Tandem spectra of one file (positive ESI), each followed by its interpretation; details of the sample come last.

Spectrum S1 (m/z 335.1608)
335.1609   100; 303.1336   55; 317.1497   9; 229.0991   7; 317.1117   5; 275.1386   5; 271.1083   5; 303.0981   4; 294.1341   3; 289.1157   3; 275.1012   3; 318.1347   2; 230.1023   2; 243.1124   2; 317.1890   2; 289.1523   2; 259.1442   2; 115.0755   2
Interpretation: Ion formula C17H23N2O5+; adduct and structure open. Elutes at 196 s.
Assigned peaks: 335.1609 C17H23N2O5+ (precursor); 317.1497 C17H21N2O4+ (H2O lost); 303.1336 C16H19N2O4+ (CH4O lost); 294.1341 C15H20NO5+ (C2H3N lost); 275.1386 C15H19N2O3+ (C2H4O2 lost); 271.1083 C15H15N2O3+ (C2H8O2 lost); 243.1124 C14H15N2O2+ (C3H8O3 lost)

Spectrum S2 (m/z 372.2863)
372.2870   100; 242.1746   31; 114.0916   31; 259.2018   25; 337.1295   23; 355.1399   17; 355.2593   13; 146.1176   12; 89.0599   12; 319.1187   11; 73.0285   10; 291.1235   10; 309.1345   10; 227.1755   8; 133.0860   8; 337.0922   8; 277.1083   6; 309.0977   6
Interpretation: Likely formula C19H37N3O4 ([M+H]+, ion C19H38N3O4+). Elutes at 216 s.
Chance of each structure for C19H37N3O4 [M+H]+: 16% COC(=O)CCCCCNC(=O)CCCCCNC(=O)CCCCCN (in silico); 84% other
Assigned peaks: 372.2870 C19H38N3O4+ (precursor); 355.2593 C19H35N2O4+ (NH3 lost); 259.2018 C13H27N2O3+ (C6H11NO lost); 242.1746 C13H24NO3+ (C6H14N2O lost); 227.1755 C12H23N2O2+ (C7H15NO2 lost); 146.1176 C7H16NO2+; 114.0916 C6H12NO+; 73.0285 C3H5O2+

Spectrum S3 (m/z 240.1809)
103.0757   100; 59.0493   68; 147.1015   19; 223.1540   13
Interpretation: [M+NH4]+ of C10H22O5: Tetraglyme, COCCOCCOCCOCCOC. Class: Organooxygen compounds. Elutes at 211 s.
Chance of each structure for C10H22O5 [M+NH4]+: 99% Tetraglyme, COCCOCCOCCOCCOC; 1% other
Assigned peaks: 223.1540 C10H23O5+ (NH3 lost); 147.1015 C7H15O3+ (piece *CCOCCOCCOC); 103.0757 C5H11O2+ (piece *CCOCCOC); 59.0493 C3H7O+ (C7H19NO4 lost)

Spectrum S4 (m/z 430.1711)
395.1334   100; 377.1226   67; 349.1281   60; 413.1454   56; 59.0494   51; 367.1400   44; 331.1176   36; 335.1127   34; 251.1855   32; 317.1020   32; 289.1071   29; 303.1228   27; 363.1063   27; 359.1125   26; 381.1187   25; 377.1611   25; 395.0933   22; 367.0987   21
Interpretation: Likely formula C19H24O10 ([M+NH4]+, ion C19H28NO10+). Elutes at 213 s.
Assigned peaks: 413.1454 C19H25O10+ (NH3 lost); 395.1334 C19H23O9+ (H2O + NH3 lost); 381.1187 C18H21O9+ (CH7NO lost); 377.1226 C19H21O8+ (2 H2O + NH3 lost); 359.1125 C19H19O7+ (H9NO3 lost); 349.1281 C18H21O7+ (CH7NO3 lost); 335.1127 C17H19O7+ (C2H9NO3 lost); 331.1176 C18H19O6+ (CH9NO4 lost); 317.1020 C17H17O6+ (C2H11NO4 lost); 303.1228 C17H19O5+ (C2H9NO5 lost); 289.1071 C16H17O5+ (C3H11NO5 lost); 59.0494 C3H7O+

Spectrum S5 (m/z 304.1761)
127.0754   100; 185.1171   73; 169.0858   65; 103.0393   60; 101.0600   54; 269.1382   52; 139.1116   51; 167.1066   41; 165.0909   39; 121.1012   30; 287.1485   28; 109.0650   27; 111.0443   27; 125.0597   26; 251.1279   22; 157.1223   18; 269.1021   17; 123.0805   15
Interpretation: Likely formula C14H22O6 ([M+NH4]+, ion C14H26NO6+). Elutes at 204 s.
Assigned peaks: 287.1485 C14H23O6+ (NH3 lost); 269.1382 C14H21O5+ (H2O + NH3 lost); 251.1279 C14H19O4+ (2 H2O + NH3 lost); 185.1171 C10H17O3+ (C4H9NO3 lost); 169.0858 C9H13O3+ (C5H13NO3 lost); 167.1066 C10H15O2+ (C4H11NO4 lost); 165.0909 C10H13O2+ (C4H13NO4 lost); 157.1223 C9H17O2+ (C5H9NO4 lost); 139.1116 C9H15O+ (C5H11NO5 lost); 127.0754 C7H11O2+ (C7H15NO4 lost); 125.0597 C7H9O2+ (C7H17NO4 lost); 111.0443 C6H7O2+ (C8H19NO4 lost); 109.0650 C7H9O+ (C7H17NO5 lost); 103.0393 C4H7O3+; 101.0600 C5H9O2+

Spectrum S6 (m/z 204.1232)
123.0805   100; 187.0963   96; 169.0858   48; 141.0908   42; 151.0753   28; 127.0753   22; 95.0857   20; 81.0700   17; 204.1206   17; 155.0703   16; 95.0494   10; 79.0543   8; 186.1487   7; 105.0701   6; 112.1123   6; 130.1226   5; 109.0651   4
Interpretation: Ion formula C9H18NO4+; adduct and structure open. Elutes at 214 s.
Assigned peaks: 187.0963 C9H15O4+ (NH3 lost); 169.0858 C9H13O3+ (H2O + NH3 lost); 155.0703 C8H11O3+ (CH7NO lost); 151.0753 C9H11O2+ (2 H2O + NH3 lost); 141.0908 C8H13O2+ (CH5NO2 lost); 127.0753 C7H11O2+ (C2H7NO2 lost); 105.0701 C8H9+ (CH9NO4 lost); 95.0857 C7H11+ (C2H7NO4 lost); 95.0494 C6H7O+ (C3H11NO3 lost); 81.0700 C6H9+ (C3H9NO4 lost); 79.0543 C6H7+ (C3H11NO4 lost)

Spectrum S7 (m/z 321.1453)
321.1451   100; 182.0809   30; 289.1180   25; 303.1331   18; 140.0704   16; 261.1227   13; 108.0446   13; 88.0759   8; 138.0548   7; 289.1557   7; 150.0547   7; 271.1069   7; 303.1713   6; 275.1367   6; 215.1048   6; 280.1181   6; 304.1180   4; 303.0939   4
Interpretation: Ion formula C16H21N2O5+; adduct and structure open. Elutes at 210 s.
Assigned peaks: 321.1451 C16H21N2O5+ (precursor); 304.1180 C16H18NO5+ (NH3 lost); 303.1331 C16H19N2O4+ (H2O lost); 289.1180 C15H17N2O4+ (CH4O lost); 280.1181 C14H18NO5+ (C2H3N lost); 271.1069 C15H15N2O3+ (CH6O2 lost); 261.1227 C14H17N2O3+ (C2H4O2 lost); 182.0809 C9H12NO3+ (C7H9NO2 lost); 150.0547 C8H8NO2+ (C8H13NO3 lost); 140.0704 C7H10NO2+ (C9H11NO3 lost); 138.0548 C7H8NO2+ (C9H13NO3 lost); 108.0446 C6H6NO+; 88.0759 C4H10NO+

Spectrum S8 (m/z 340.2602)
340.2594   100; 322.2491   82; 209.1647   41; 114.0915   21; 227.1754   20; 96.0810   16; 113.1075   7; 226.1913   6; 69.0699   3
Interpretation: Ion formula C18H34N3O3+; adduct and structure open. Class: Lactams. Elutes at 204 s.
Assigned peaks: 340.2594 C18H34N3O3+ (precursor); 322.2491 C18H32N3O2+ (H2O lost); 227.1754 C12H23N2O2+ (C6H11NO lost); 226.1913 C12H24N3O+ (C6H10O2 lost); 209.1647 C12H21N2O+ (C6H13NO2 lost); 114.0915 C6H12NO+; 113.1075 C6H13N2+; 96.0810 C6H10N+

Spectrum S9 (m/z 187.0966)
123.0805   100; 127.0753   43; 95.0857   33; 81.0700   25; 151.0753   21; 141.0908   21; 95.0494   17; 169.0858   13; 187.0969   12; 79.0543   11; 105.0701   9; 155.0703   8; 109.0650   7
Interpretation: Ion formula C9H15O4+; adduct and structure open. Co-elutes with S6, which gives this ion as a fragment: possibly formed in the source. Elutes at 216 s.
Assigned peaks: 187.0969 C9H15O4+ (precursor); 169.0858 C9H13O3+ (H2O lost); 155.0703 C8H11O3+ (CH4O lost); 151.0753 C9H11O2+ (2 H2O lost); 141.0908 C8H13O2+ (CH2O2 lost); 127.0753 C7H11O2+ (C2H4O2 lost); 109.0650 C7H9O+ (C2H6O3 lost); 105.0701 C8H9+ (CH6O4 lost); 95.0857 C7H11+ (C2H4O4 lost); 95.0494 C6H7O+ (C3H8O3 lost); 81.0700 C6H9+ (C3H6O4 lost); 79.0543 C6H7+ (C3H8O4 lost)

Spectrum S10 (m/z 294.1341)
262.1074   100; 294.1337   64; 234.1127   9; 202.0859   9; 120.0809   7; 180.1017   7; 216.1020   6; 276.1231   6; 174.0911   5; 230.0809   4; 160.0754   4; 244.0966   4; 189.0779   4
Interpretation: Ion formula C15H20NO5+; adduct and structure open. Elutes at 198 s.
Assigned peaks: 294.1337 C15H20NO5+ (precursor); 276.1231 C15H18NO4+ (H2O lost); 262.1074 C14H16NO4+ (CH4O lost); 234.1127 C13H16NO3+ (C2H4O2 lost); 230.0809 C13H12NO3+ (C2H8O2 lost); 216.1020 C13H14NO2+ (C2H6O3 lost); 202.0859 C12H12NO2+ (C3H8O3 lost); 180.1017 C10H14NO2+ (C5H6O3 lost); 174.0911 C11H12NO+ (C4H8O4 lost); 160.0754 C10H10NO+ (C5H10O4 lost); 120.0809 C8H10N+ (C7H10O5 lost)

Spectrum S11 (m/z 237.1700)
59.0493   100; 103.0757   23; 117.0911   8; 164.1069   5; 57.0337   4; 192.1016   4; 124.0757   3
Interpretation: Likely formula C11H24O5 ([M+H]+, ion C11H25O5+). Class: Organooxygen compounds. Elutes at 215 s.
Assigned peaks: 117.0911 C6H13O2+ (C5H12O3 lost); 103.0757 C5H11O2+ (C6H14O3 lost); 59.0493 C3H7O+ (C8H18O4 lost); 57.0337 C3H5O+ (C8H20O4 lost)

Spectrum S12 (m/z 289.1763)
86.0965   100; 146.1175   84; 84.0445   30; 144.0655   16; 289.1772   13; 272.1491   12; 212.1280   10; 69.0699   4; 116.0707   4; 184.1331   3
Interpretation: Likely formula C13H24N2O5 ([M+H]+, ion C13H25N2O5+). Class: Carboxylic acids and derivatives. Elutes at 217 s.
Chance of each structure for C13H24N2O5 [M+H]+: 13% COC(=O)C(N)CCC(=O)NC(CC(C)C)C(=O)OC (in silico); 87% other
Assigned peaks: 289.1772 C13H25N2O5+ (precursor); 272.1491 C13H22NO5+ (NH3 lost); 212.1280 C11H18NO3+ (C2H7NO2 lost); 146.1175 C7H16NO2+ (C6H9NO3 lost); 144.0655 C6H10NO3+ (C7H15NO2 lost); 86.0965 C5H12N+; 84.0445 C4H6NO+; 69.0699 C5H9+

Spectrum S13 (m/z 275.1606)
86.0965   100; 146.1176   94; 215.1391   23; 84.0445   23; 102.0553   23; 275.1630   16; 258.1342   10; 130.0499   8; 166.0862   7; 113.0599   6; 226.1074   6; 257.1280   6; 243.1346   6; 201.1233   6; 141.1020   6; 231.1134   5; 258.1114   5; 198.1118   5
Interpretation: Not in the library, but it fragments like gamma-Glutamylleucine (CC(C)CC(N=C(O)CCC(N)C(=O)O)C(=O)O) offset by +14.0157 = +CH2. That gives C12H22N2O5 ([M+H]+). The link is tentative. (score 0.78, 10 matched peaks). Elutes at 206 s.
Assigned peaks: 275.1630 C12H23N2O5+ (precursor); 258.1342 C12H20NO5+ (NH3 lost); 243.1346 C11H19N2O4+ (CH4O lost); 198.1118 C10H16NO3+ (C2H7NO2 lost); 146.1176 C7H16NO2+ (C5H7NO3 lost); 130.0499 C5H8NO3+ (C7H15NO2 lost); 102.0553 C4H8NO2+ (C8H15NO3 lost); 86.0965 C5H12N+ (C7H11NO5 lost); 84.0445 C4H6NO+ (C8H17NO4 lost)

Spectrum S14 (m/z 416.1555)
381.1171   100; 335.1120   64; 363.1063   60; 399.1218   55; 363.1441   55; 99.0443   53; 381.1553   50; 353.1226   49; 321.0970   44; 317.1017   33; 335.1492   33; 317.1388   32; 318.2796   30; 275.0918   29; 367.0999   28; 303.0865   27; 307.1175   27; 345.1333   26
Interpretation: Likely formula C18H22O10 ([M+NH4]+, ion C18H26NO10+). Elutes at 212 s.
Assigned peaks: 381.1171 C18H21O9+ (H2O + NH3 lost); 353.1226 C17H21O8+ (CH5NO2 lost); 335.1120 C17H19O7+ (CH7NO3 lost); 321.0970 C16H17O7+ (C2H9NO3 lost); 317.1017 C17H17O6+ (CH9NO4 lost); 307.1175 C16H19O6+ (C2H7NO4 lost); 303.0865 C16H15O6+ (C2H11NO4 lost); 275.0918 C15H15O5+ (C3H11NO5 lost); 99.0443 C5H7O2+

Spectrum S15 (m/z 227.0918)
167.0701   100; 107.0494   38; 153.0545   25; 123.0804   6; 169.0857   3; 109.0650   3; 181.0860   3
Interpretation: Ion formula C11H15O5+; adduct and structure open. Elutes at 210 s.
Assigned peaks: 167.0701 C9H11O3+ (C2H4O2 lost); 153.0545 C8H9O3+ (C3H6O2 lost); 107.0494 C7H7O+ (C4H8O4 lost)

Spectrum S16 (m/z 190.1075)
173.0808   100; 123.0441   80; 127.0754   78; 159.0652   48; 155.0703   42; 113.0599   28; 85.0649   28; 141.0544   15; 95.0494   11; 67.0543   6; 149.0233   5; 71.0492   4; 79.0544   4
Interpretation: Likely formula C8H12O4 ([M+NH4]+, ion C8H16NO4+). Elutes at 202 s.
Chance of each structure for C8H12O4 [M+NH4]+: 13% methyl 5,5-dimethyl-2-oxooxolane-3-carboxylate, COC(=O)C1CC(C)(C)OC1=O; 3% methyl (2R,3R)-2,3-dimethyl-5-oxooxolane-2-carboxylate, COC(=O)C1(C)OC(=O)CC1C; 84% other
Assigned peaks: 173.0808 C8H13O4+ (NH3 lost); 159.0652 C7H11O4+ (CH5N lost); 155.0703 C8H11O3+ (H2O + NH3 lost); 141.0544 C7H9O3+ (CH7NO lost); 127.0754 C7H11O2+ (CH5NO2 lost); 123.0441 C7H7O2+ (CH9NO2 lost); 113.0599 C6H9O2+ (C2H7NO2 lost); 95.0494 C6H7O+ (C2H9NO3 lost); 85.0649 C5H9O+ (C3H7NO3 lost); 71.0492 C4H7O+ (C4H9NO3 lost); 67.0543 C5H7+ (C3H9NO4 lost)

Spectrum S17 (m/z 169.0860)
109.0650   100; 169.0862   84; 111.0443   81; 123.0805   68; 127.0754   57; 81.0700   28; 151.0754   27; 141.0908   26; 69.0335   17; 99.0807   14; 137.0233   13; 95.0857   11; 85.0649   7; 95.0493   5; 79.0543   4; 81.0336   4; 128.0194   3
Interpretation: Ion formula C9H13O3+; adduct and structure open. Elutes at 205 s.
Assigned peaks: 169.0862 C9H13O3+ (precursor); 151.0754 C9H11O2+ (H2O lost); 141.0908 C8H13O2+ (CO lost); 127.0754 C7H11O2+ (C2H2O lost); 111.0443 C6H7O2+ (C3H6O lost); 109.0650 C7H9O+ (C2H4O2 lost); 99.0807 C6H11O+ (C3H2O2 lost); 95.0857 C7H11+ (C2H2O3 lost); 95.0493 C6H7O+ (C3H6O2 lost); 85.0649 C5H9O+ (C4H4O2 lost); 81.0700 C6H9+ (C3H4O3 lost); 69.0335 C4H5O+ (C5H8O2 lost)

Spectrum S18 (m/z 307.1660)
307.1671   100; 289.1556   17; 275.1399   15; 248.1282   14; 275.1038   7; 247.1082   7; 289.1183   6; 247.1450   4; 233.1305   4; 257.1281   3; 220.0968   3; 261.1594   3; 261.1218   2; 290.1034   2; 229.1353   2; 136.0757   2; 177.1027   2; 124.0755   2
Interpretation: Likely formula C16H22N2O4 ([M+H]+, ion C16H23N2O4+). Elutes at 213 s.
Assigned peaks: 307.1671 C16H23N2O4+ (precursor); 289.1556 C16H21N2O3+ (H2O lost); 275.1399 C15H19N2O3+ (CH4O lost); 261.1594 C15H21N2O2+ (CH2O2 lost); 257.1281 C15H17N2O2+ (CH6O2 lost); 248.1282 C14H18NO3+ (C2H5NO lost); 247.1450 C14H19N2O2+ (C2H4O2 lost); 247.1082 C13H15N2O3+ (C3H8O lost); 220.0968 C12H14NO3+ (C4H9NO lost); 177.1027 C10H13N2O+ (C6H10O3 lost); 136.0757 C8H10NO+ (C8H13NO3 lost); 124.0755 C7H10NO+ (C9H13NO3 lost)

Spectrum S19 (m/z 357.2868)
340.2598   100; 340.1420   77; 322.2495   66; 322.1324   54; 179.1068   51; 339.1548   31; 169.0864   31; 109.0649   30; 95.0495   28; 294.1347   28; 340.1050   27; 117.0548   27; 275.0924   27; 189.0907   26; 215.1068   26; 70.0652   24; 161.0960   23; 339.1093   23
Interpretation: Ion formula C18H37N4O3+; adduct and structure open. Another ion of the same compound would help confirm this. Elutes at 204 s.
Assigned peaks: 340.2598 C18H34N3O3+ (NH3 lost); 322.2495 C18H32N3O2+ (H2O + NH3 lost); 189.0907 C12H13O2+ (C6H24N4O lost); 179.1068 C11H15O2+ (C7H22N4O lost); 169.0864 C9H13O3+ (C9H24N4 lost); 161.0960 C11H13O+ (C7H24N4O2 lost); 117.0548 C5H9O3+; 109.0649 C7H9O+; 95.0495 C6H7O+; 70.0652 C4H8N+

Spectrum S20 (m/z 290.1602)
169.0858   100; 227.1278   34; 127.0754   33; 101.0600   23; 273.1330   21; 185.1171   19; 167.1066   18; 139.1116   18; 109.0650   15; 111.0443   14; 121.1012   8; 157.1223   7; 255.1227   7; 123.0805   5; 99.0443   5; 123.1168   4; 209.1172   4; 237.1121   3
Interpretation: Ion formula C13H24NO6+; adduct and structure open. Elutes at 214 s.
Assigned peaks: 273.1330 C13H21O6+ (NH3 lost); 255.1227 C13H19O5+ (H2O + NH3 lost); 227.1278 C12H19O4+ (CH5NO2 lost); 209.1172 C12H17O3+ (CH7NO3 lost); 185.1171 C10H17O3+ (C3H7NO3 lost); 169.0858 C9H13O3+ (C4H11NO3 lost); 167.1066 C10H15O2+ (C3H9NO4 lost); 157.1223 C9H17O2+ (C4H7NO4 lost); 139.1116 C9H15O+ (C4H9NO5 lost); 127.0754 C7H11O2+ (C6H13NO4 lost); 123.1168 C9H15+ (C4H9NO6 lost); 111.0443 C6H7O2+ (C7H17NO4 lost); 109.0650 C7H9O+ (C6H15NO5 lost); 101.0600 C5H9O2+ (C8H15NO4 lost); 99.0443 C5H7O2+ (C8H17NO4 lost)

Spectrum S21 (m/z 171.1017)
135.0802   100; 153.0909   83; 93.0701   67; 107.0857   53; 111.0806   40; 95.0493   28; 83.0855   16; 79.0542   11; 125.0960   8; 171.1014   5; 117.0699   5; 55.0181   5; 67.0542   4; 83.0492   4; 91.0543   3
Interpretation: Ion formula C9H15O3+; adduct and structure open. Elutes at 212 s.
Assigned peaks: 171.1014 C9H15O3+ (precursor); 153.0909 C9H13O2+ (H2O lost); 135.0802 C9H11O+ (2 H2O lost); 125.0960 C8H13O+ (CH2O2 lost); 117.0699 C9H9+ (3 H2O lost); 111.0806 C7H11O+ (C2H4O2 lost); 107.0857 C8H11+ (CH2O2 + H2O lost); 95.0493 C6H7O+ (C3H8O2 lost); 93.0701 C7H9+ (C2H6O3 lost); 83.0855 C6H11+ (C3H4O3 lost); 79.0542 C6H7+ (C3H8O3 lost); 55.0181 C3H3O+ (C6H12O2 lost)

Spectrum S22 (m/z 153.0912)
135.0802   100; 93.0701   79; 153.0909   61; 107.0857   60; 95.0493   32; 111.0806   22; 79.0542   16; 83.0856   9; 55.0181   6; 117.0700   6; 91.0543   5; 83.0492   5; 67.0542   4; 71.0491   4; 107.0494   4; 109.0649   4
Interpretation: Ion formula C9H13O2+; adduct and structure open. Possibly formed in the source. Elutes at 212 s.
Assigned peaks: 153.0909 C9H13O2+ (precursor); 135.0802 C9H11O+ (H2O lost); 117.0700 C9H9+ (2 H2O lost); 111.0806 C7H11O+ (C2H2O lost); 107.0857 C8H11+ (CH2O2 lost); 95.0493 C6H7O+ (C3H6O lost); 93.0701 C7H9+ (C2H4O2 lost); 91.0543 C7H7+ (C2H6O2 lost); 83.0856 C6H11+ (C3H2O2 lost); 83.0492 C5H7O+ (C4H6O lost); 79.0542 C6H7+ (C3H6O2 lost); 67.0542 C5H7+ (C4H6O2 lost); 55.0181 C3H3O+ (C6H10O lost)

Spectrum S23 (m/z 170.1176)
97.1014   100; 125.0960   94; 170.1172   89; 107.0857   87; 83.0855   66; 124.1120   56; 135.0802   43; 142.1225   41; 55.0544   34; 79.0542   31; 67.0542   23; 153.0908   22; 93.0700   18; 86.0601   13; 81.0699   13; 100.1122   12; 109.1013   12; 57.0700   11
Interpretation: Ion formula C9H16NO2+; adduct and structure open. Elutes at 217 s.
Assigned peaks: 170.1172 C9H16NO2+ (precursor); 153.0908 C9H13O2+ (NH3 lost); 142.1225 C8H16NO+ (CO lost); 135.0802 C9H11O+ (H2O + NH3 lost); 125.0960 C8H13O+ (CH3NO lost); 124.1120 C8H14N+ (CH2O2 lost); 109.1013 C8H13+ (CH3NO2 lost); 107.0857 C8H11+ (CH5NO2 lost); 100.1122 C6H14N+ (C3H2O2 lost); 97.1014 C7H13+ (C2H3NO2 lost); 93.0700 C7H9+ (C2H7NO2 lost); 86.0601 C4H8NO+ (C5H8O lost); 83.0855 C6H11+ (C3H5NO2 lost); 81.0699 C6H9+ (C3H7NO2 lost); 79.0542 C6H7+ (C3H9NO2 lost); 67.0542 C5H7+ (C4H9NO2 lost); 57.0700 C4H9+ (C5H7NO2 lost); 55.0544 C4H7+ (C5H9NO2 lost)

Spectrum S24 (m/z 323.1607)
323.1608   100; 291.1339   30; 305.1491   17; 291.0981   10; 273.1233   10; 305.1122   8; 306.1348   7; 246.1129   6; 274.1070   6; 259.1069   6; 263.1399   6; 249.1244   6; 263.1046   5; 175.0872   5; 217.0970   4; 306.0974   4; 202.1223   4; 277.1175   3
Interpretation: Ion formula C16H23N2O5+; adduct and structure open. Elutes at 197 s.
Assigned peaks: 323.1608 C16H23N2O5+ (precursor); 305.1491 C16H21N2O4+ (H2O lost); 291.1339 C15H19N2O4+ (CH4O lost); 277.1175 C14H17N2O4+ (C2H6O lost); 274.1070 C15H16NO4+ (CH7NO lost); 273.1233 C15H17N2O3+ (CH6O2 lost); 263.1399 C14H19N2O3+ (C2H4O2 lost); 259.1069 C14H15N2O3+ (C2H8O2 lost); 249.1244 C13H17N2O3+ (C3H6O2 lost); 246.1129 C14H16NO3+ (C2H7NO2 lost); 217.0970 C12H13N2O2+ (C4H10O3 lost); 202.1223 C13H16NO+ (C3H7NO4 lost); 175.0872 C10H11N2O+ (C6H12O4 lost)

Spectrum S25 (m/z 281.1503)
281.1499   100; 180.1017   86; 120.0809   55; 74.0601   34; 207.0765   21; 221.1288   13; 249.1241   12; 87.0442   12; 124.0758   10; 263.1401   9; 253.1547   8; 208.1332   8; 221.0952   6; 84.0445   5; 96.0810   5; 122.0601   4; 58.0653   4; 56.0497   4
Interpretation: Ion formula C14H21N2O4+; adduct and structure open. Class: Carboxylic acids and derivatives. Elutes at 202 s.
Assigned peaks: 281.1499 C14H21N2O4+ (precursor); 263.1401 C14H19N2O3+ (H2O lost); 253.1547 C13H21N2O3+ (CO lost); 249.1241 C13H17N2O3+ (CH4O lost); 221.1288 C12H17N2O2+ (C2H4O2 lost); 208.1332 C12H18NO2+ (C2H3NO2 lost); 207.0765 C10H11N2O3+ (C4H10O lost); 180.1017 C10H14NO2+ (C4H7NO2 lost); 124.0758 C7H10NO+ (C7H11NO3 lost); 122.0601 C7H8NO+ (C7H13NO3 lost); 120.0809 C8H10N+ (C6H11NO4 lost); 96.0810 C6H10N+ (C8H11NO4 lost); 87.0442 C4H7O2+ (C10H14N2O2 lost); 84.0445 C4H6NO+ (C10H15NO3 lost); 74.0601 C3H8NO+; 58.0653 C3H8N+; 56.0497 C3H6N+

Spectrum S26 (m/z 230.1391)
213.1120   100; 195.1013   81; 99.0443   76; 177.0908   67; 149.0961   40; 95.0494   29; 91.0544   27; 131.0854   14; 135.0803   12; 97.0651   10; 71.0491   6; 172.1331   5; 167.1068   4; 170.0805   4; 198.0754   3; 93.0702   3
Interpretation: Ion formula C11H20NO4+; adduct and structure open. Elutes at 209 s.
Assigned peaks: 213.1120 C11H17O4+ (NH3 lost); 195.1013 C11H15O3+ (H2O + NH3 lost); 177.0908 C11H13O2+ (2 H2O + NH3 lost); 172.1331 C9H18NO2+ (C2H2O2 lost); 167.1068 C10H15O2+ (CH5NO2 lost); 149.0961 C10H13O+ (CH7NO3 lost); 135.0803 C9H11O+ (C2H9NO3 lost); 131.0854 C10H11+ (CH9NO4 lost); 99.0443 C5H7O2+ (C6H13NO2 lost); 97.0651 C6H9O+ (C5H11NO3 lost); 95.0494 C6H7O+ (C5H13NO3 lost); 91.0544 C7H7+ (C4H13NO4 lost); 71.0491 C4H7O+ (C7H13NO3 lost)

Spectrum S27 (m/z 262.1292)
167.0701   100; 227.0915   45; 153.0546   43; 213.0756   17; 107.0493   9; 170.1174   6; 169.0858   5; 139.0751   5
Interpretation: Likely formula C11H16O6 ([M+NH4]+, ion C11H20NO6+). Elutes at 209 s.
Assigned peaks: 227.0915 C11H15O5+ (H2O + NH3 lost); 213.0756 C10H13O5+ (CH7NO lost); 170.1174 C9H16NO2+ (C2H4O4 lost); 169.0858 C9H13O3+ (C2H7NO3 lost); 167.0701 C9H11O3+ (C2H9NO3 lost); 153.0546 C8H9O3+ (C3H11NO3 lost); 139.0751 C8H11O2+ (C3H9NO4 lost); 107.0493 C7H7O+ (C4H13NO5 lost)

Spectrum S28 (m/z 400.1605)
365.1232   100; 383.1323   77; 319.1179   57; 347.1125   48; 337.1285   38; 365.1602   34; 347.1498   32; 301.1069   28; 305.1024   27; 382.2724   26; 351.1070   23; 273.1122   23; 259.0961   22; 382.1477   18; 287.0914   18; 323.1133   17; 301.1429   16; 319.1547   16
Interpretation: Likely formula C18H22O9 ([M+NH4]+, ion C18H26NO9+). Elutes at 210 s.
Assigned peaks: 365.1232 C18H21O8+ (H2O + NH3 lost); 351.1070 C17H19O8+ (CH7NO lost); 347.1125 C18H19O7+ (2 H2O + NH3 lost); 337.1285 C17H21O7+ (CH5NO2 lost); 323.1133 C16H19O7+ (C2H7NO2 lost); 319.1179 C17H19O6+ (CH7NO3 lost); 305.1024 C16H17O6+ (C2H9NO3 lost); 301.1069 C17H17O5+ (CH9NO4 lost); 287.0914 C16H15O5+ (C2H11NO4 lost); 273.1122 C16H17O4+ (C2H9NO5 lost); 259.0961 C15H15O4+ (C3H11NO5 lost)

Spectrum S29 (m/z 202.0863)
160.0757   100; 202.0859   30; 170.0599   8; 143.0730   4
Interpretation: Ion formula C12H12NO2+; adduct and structure open. Class: Indoles and derivatives. Elutes at 200 s.
Assigned peaks: 202.0859 C12H12NO2+ (precursor); 170.0599 C11H8NO+ (CH4O lost); 160.0757 C10H10NO+ (C2H2O lost)

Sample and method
Listed for the study as a whole: environmental samples, Synechococcus
Acquired on: Q Exactive
Material: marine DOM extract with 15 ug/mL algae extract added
Method: positive mode, Q Exactive, MS2 DDA
Project: DOM LCMS Interlab Ring Trial - Lab 2
